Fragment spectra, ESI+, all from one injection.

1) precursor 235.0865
Mz = 130.897, height = 2;
Mz = 140.051, height = 3;
Mz = 151.051, height = 4;
Mz = 152.058, height = 3;
Mz = 177.055, height = 4;
Mz = 178.060, height = 9;
Mz = 179.072, height = 5;
Mz = 180.082, height = 5, ann = C13H10N+ (loss of C2HNO);
Mz = 203.059, height = 2;
Mz = 205.075, height = 67, ann = C14H9N2+ (loss of CH2O);
Mz = 206.083, height = 100;
Mz = 207.090, height = 29;
Mz = 235.085, height = 83, ann = C15H11N2O+ (precursor)
Result: Ion C15H11N2O+, likely [M+H]+ of C15H10N2O; structure open. Estimated probability 0.99. It comes off at 1187 s.
Ranked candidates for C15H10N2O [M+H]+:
  1-(furan-3-yl)-9H-pyrido[3,4-b]indole, c1ccc2c(c1)[nH]c1c(-c3ccoc3)nccc12 8%
  2,10-dihydropyrrolo[2,3-a]carbazole-3-carbaldehyde, O=CC1=c2ccc3c([nH]c4ccccc43)c2=NC1 4%
  1-(furan-2-yl)-9H-pyrido[3,4-b]indole, c1coc(-c2nccc3c2[nH]c2ccccc23)c1 4%
  something else 84%

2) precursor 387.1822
Mz = 72.937, height = 2;
Mz = 124.968, height = 2;
Mz = 140.995, height = 3;
Mz = 146.990, height = 3;
Mz = 153.001, height = 3;
Mz = 165.031, height = 3;
Mz = 181.029, height = 3;
Mz = 187.021, height = 3;
Mz = 209.056, height = 3;
Mz = 215.051, height = 2;
Mz = 225.057, height = 2;
Mz = 228.056, height = 3;
Mz = 229.039, height = 4;
Mz = 241.091, height = 3;
Mz = 253.056, height = 3;
Mz = 267.067, height = 3;
Mz = 279.097, height = 5;
Mz = 281.090, height = 5, ann = C16H13N2O3+;
Mz = 283.115, height = 3;
Mz = 293.107, height = 2;
Mz = 319.136, height = 5, ann = C19H16FN4+ (loss of CH8O3);
Mz = 329.110, height = 5;
Mz = 329.124, height = 3;
Mz = 331.134, height = 6;
Mz = 333.127, height = 2;
Mz = 333.147, height = 11;
Mz = 337.148, height = 3;
Mz = 339.168, height = 3;
Mz = 347.125, height = 7;
Mz = 349.147, height = 18;
Mz = 350.054, height = 3;
Mz = 351.162, height = 68, ann = C20H20FN4O+ (loss of 2 H2O);
Mz = 365.138, height = 5;
Mz = 367.158, height = 43;
Mz = 369.170, height = 100, ann = C20H22FN4O2+ (loss of H2O);
Mz = 387.181, height = 73, ann = C20H24FN4O3+ (precursor)
Result: Formula only (level 4): C20H23FN4O3, [M+H]+. It comes off at 1188 s.

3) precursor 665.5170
Mz = 81.070, height = 4;
Mz = 95.083, height = 3;
Mz = 123.115, height = 3;
Mz = 133.102, height = 3;
Mz = 135.113, height = 2;
Mz = 137.131, height = 3;
Mz = 161.126, height = 2;
Mz = 163.145, height = 3;
Mz = 165.117, height = 2;
Mz = 223.167, height = 2;
Mz = 243.211, height = 8, ann = C18H27+;
Mz = 251.237, height = 2;
Mz = 261.222, height = 26, ann = C18H29O+;
Mz = 279.230, height = 100, ann = C18H31O2+;
Mz = 297.240, height = 58;
Mz = 315.256, height = 15, ann = C18H35O4+;
Mz = 333.174, height = 3;
Mz = 333.262, height = 63, ann = C18H37O5+;
Mz = 369.176, height = 3;
Mz = 371.205, height = 2
Result: The ion is C36H73O10+. Estimated probability 0.99. It comes off at 1189 s.

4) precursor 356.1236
Mz = 128.049, height = 2;
Mz = 155.058, height = 19;
Mz = 161.093, height = 5;
Mz = 183.054, height = 11, ann = C11H7N2O+;
Mz = 211.051, height = 100, ann = C12H7N2O2+;
Mz = 239.044, height = 30, ann = C13H7N2O3+;
Mz = 239.056, height = 9;
Mz = 265.023, height = 6;
Mz = 303.166, height = 7;
Mz = 310.105, height = 3;
Mz = 310.117, height = 15, ann = C17H16N3O3+ (loss of CH2O2);
Mz = 310.132, height = 5
Result: Ion C18H18N3O5+, likely [M+H]+ of C18H17N3O5; structure open. Estimated probability 0.94. It comes off at 1195 s.
Ranked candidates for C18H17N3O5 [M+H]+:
  CC(C)C(NC(=O)c1c2nc3ccccc3oc-2cc(=O)c1N)C(=O)O (in silico) 10%
  CC(C)C(NC(=O)c1cc(O)cc2nc3c(O)cccc3nc12)C(=O)O (in silico) 7%
  something else 83%

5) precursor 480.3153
Mz = 67.056, height = 5;
Mz = 69.038, height = 3;
Mz = 69.073, height = 3;
Mz = 99.042, height = 8;
Mz = 107.093, height = 6;
Mz = 109.098, height = 28;
Mz = 145.045, height = 10;
Mz = 155.106, height = 100, ann = C9H15O2+;
Mz = 159.120, height = 8;
Mz = 171.103, height = 23, ann = C9H15O3+;
Mz = 173.118, height = 58, ann = C9H17O3+;
Mz = 181.120, height = 8;
Mz = 181.164, height = 3;
Mz = 195.138, height = 3;
Mz = 255.152, height = 3;
Mz = 269.126, height = 7;
Mz = 277.224, height = 68;
Mz = 287.147, height = 64;
Mz = 295.231, height = 67;
Mz = 460.204, height = 4
Result: The ion is C23H46NO9+. Estimated probability 0.97. It comes off at 1202 s.

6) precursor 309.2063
Mz = 57.035, height = 11;
Mz = 79.055, height = 19, ann = C6H7+;
Mz = 81.074, height = 8;
Mz = 91.054, height = 18, ann = C7H7+;
Mz = 91.058, height = 9;
Mz = 93.066, height = 14;
Mz = 104.065, height = 8;
Mz = 105.073, height = 17;
Mz = 109.063, height = 8;
Mz = 119.085, height = 47, ann = C9H11+;
Mz = 123.084, height = 7;
Mz = 128.062, height = 8;
Mz = 131.082, height = 9;
Mz = 133.066, height = 9, ann = C9H9O+;
Mz = 133.101, height = 47, ann = C10H13+;
Mz = 143.088, height = 22;
Mz = 147.114, height = 9;
Mz = 149.101, height = 14;
Mz = 157.107, height = 9;
Mz = 161.097, height = 31, ann = C11H13O+;
Mz = 163.108, height = 17;
Mz = 171.114, height = 11;
Mz = 173.131, height = 37, ann = C13H17+;
Mz = 175.115, height = 15;
Mz = 181.097, height = 25;
Mz = 183.107, height = 8;
Mz = 191.102, height = 8;
Mz = 207.122, height = 12;
Mz = 207.137, height = 19, ann = C13H19O2+;
Mz = 227.190, height = 34;
Mz = 237.171, height = 9;
Mz = 245.191, height = 32, ann = C17H25O+ (loss of CH2O2 + H2O);
Mz = 255.174, height = 34, ann = C18H23O+ (loss of 3 H2O);
Mz = 263.195, height = 24;
Mz = 273.183, height = 100, ann = C18H25O2+ (loss of 2 H2O);
Mz = 291.195, height = 18, ann = C18H27O3+ (loss of H2O)
Result: The ion is C18H29O4+. Estimated probability 1.00. It comes off at 1204 s.

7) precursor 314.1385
Mz = 77.040, height = 4, ann = C6H5+;
Mz = 93.070, height = 6, ann = C7H9+;
Mz = 103.057, height = 20;
Mz = 118.064, height = 4;
Mz = 120.081, height = 100, ann = C8H10N+;
Mz = 121.064, height = 6, ann = C8H9O+;
Mz = 128.048, height = 3;
Mz = 131.047, height = 2;
Mz = 149.059, height = 3;
Mz = 151.074, height = 2;
Mz = 166.086, height = 10, ann = C9H12NO2+;
Mz = 169.065, height = 6, ann = C12H9O+;
Mz = 222.123, height = 3;
Mz = 268.107, height = 2;
Mz = 268.125, height = 14
Result: Ion C18H20NO4+, likely [M+H]+ of C18H19NO4; structure open. Estimated probability 0.92. It comes off at 1204 s.
Ranked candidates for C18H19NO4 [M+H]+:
  O=C(NC(Cc1ccccc1)C(=O)O)C(O)Cc1ccccc1 (in silico) 14%
  O=C(O)C(Cc1ccccc1)NC1OC(=O)C2C3C=CC(C3)C12 5%
  something else 81%

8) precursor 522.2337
Mz = 170.067, height = 5, ann = C4H12NO6+;
Mz = 216.077, height = 3;
Mz = 222.088, height = 4;
Mz = 231.098, height = 4;
Mz = 231.114, height = 5;
Mz = 249.107, height = 15;
Mz = 249.128, height = 3;
Mz = 281.050, height = 3;
Mz = 291.123, height = 100, ann = C16H19O5+;
Mz = 369.194, height = 5;
Mz = 385.175, height = 2;
Mz = 522.231, height = 10, ann = C26H36NO10+ (precursor)
Result: Ion C26H36NO10+, likely [M+NH4]+ of C26H32O10; structure open. Estimated probability 0.96. It comes off at 1227 s.
Ranked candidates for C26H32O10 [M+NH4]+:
  COc1cc(C2c3c(cc(OC)c(O)c3OC)CC(COC(C)=O)C2COC(C)=O)cc(OC)c1O 46%
  something else 54%

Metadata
Source given for the study: vinegar
MS platform: Agilent 5977B,  TripleTOF5600
Run details: material: commercial vinegar
Project: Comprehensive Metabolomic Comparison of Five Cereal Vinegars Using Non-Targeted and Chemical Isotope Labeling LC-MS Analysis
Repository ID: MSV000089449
